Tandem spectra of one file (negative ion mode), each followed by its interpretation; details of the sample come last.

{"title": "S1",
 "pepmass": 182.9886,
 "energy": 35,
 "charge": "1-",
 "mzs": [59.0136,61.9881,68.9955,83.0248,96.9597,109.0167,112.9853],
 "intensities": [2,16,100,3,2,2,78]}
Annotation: The ion is C3HF6O2-. Likely class: Organooxygen compounds. Elutes at 112 s.
Peak formulas, by exact mass: 68.9955 CF3-; 112.9853 C2F3O2- (loss of CHF3)

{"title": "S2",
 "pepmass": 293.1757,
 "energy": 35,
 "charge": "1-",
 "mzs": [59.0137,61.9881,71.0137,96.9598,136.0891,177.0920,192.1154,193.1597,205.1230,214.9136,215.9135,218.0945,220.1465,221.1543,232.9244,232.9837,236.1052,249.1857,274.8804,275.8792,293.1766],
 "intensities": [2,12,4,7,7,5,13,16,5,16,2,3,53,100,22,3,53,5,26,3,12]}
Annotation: The ion is C17H25O4-. Elutes at 113 s.
Peak formulas, by exact mass: 71.0137 C3H3O2-; 177.0920 C11H13O2-; 192.1154 C12H16O2-•; 193.1597 C13H21O-; 205.1230 C13H17O2- (loss of C4H8O2); 220.1465 C14H20O2-•; 221.1543 C14H21O2- (loss of C3H4O2); 236.1052 C13H16O4-•; 249.1857 C16H25O2- (loss of CO2); 293.1766 C17H25O4- precursor

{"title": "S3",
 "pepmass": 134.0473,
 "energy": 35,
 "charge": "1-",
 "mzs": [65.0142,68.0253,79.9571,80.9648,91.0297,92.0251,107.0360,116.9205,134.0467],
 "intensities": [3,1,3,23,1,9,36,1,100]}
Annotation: C5H5N5, seen as [M-H]-; assigned to Adenine, Nc1nc[nH]c2ncnc1-2. Elutes at 113 s.
Peak formulas, by exact mass: 65.0142 C3HN2- (loss of C2H3N3); 92.0251 C4H2N3- (loss of CH2N2); 107.0360 C4H3N4- (loss of HCN); 134.0467 C5H4N5- precursor
Chance of each structure for C5H5N5 [M-H]-: Adenine, Nc1nc[nH]c2ncnc1-2 (0.90); something else (0.10)

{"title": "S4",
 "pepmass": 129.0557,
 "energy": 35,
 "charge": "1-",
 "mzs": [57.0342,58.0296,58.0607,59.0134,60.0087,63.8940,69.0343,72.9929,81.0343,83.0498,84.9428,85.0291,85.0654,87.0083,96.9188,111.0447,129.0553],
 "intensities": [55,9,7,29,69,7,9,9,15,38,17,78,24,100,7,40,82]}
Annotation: The ion is C6H9O3-. Elutes at 115 s.
Peak formulas, by exact mass: 57.0342 C3H5O- (loss of C3H4O2); 59.0134 C2H3O2- (loss of C4H6O); 69.0343 C4H5O- (loss of C2H4O2); 72.9929 C2HO3- (loss of C4H8); 81.0343 C5H5O- (loss of CH4O2); 83.0498 C5H7O- (loss of CH2O2); 85.0291 C4H5O2- (loss of C2H4O); 85.0654 C5H9O- (loss of CO2); 87.0083 C3H3O3- (loss of C3H6); 111.0447 C6H7O2- (loss of H2O); 129.0553 C6H9O3- precursor

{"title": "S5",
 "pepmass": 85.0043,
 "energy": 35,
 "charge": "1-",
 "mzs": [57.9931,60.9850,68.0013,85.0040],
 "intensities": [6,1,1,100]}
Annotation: Ion C2HN2O2-, likely [M-H]- of C2H2N2O2; structure open. Elutes at 115 s.
Peak formulas, by exact mass: 57.9931 CNO2- (loss of HCN); 68.0013 C2N2O-•; 85.0040 C2HN2O2- precursor
Chance of each structure for C2H2N2O2 [M-H]-: 1-cyano-N-hydroxyformamide, N#CC(=O)NO (0.48); Furoxan, [O-][n+]1ccno1 (0.11); something else (0.41)

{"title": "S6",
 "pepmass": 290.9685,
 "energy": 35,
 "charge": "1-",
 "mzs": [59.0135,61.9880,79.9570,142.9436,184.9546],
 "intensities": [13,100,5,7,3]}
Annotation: No annotation. Elutes at 116 s.

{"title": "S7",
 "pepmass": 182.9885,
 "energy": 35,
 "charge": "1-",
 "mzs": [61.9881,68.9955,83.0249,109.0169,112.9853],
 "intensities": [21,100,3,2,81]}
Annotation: The ion is C3HF6O2-. Likely class: Organooxygen compounds. Elutes at 117 s.
Peak formulas, by exact mass: 68.9955 CF3-; 112.9853 C2F3O2- (loss of CHF3)

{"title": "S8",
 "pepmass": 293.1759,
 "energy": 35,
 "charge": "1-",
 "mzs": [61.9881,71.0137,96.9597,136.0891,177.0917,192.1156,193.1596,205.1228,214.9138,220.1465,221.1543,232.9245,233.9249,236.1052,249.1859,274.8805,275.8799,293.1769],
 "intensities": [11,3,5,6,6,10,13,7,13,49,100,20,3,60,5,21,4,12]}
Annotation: The ion is C17H25O4-. Elutes at 118 s.
Peak formulas, by exact mass: 177.0917 C11H13O2-; 193.1596 C13H21O-; 205.1228 C13H17O2- (loss of C4H8O2); 220.1465 C14H20O2-•; 221.1543 C14H21O2- (loss of C3H4O2); 236.1052 C13H16O4-•; 249.1859 C16H25O2- (loss of CO2); 293.1769 C17H25O4- precursor

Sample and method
Organism: Homo sapiens
Instrument: Thermo Orbitrap Fusion Lumos Tribrid
Study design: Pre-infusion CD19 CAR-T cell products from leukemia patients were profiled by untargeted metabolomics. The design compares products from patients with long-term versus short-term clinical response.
Clinical group: leukemia
Method: HILIC negative mode
Material: pre-infusion CD19 CAR-T cells
Sample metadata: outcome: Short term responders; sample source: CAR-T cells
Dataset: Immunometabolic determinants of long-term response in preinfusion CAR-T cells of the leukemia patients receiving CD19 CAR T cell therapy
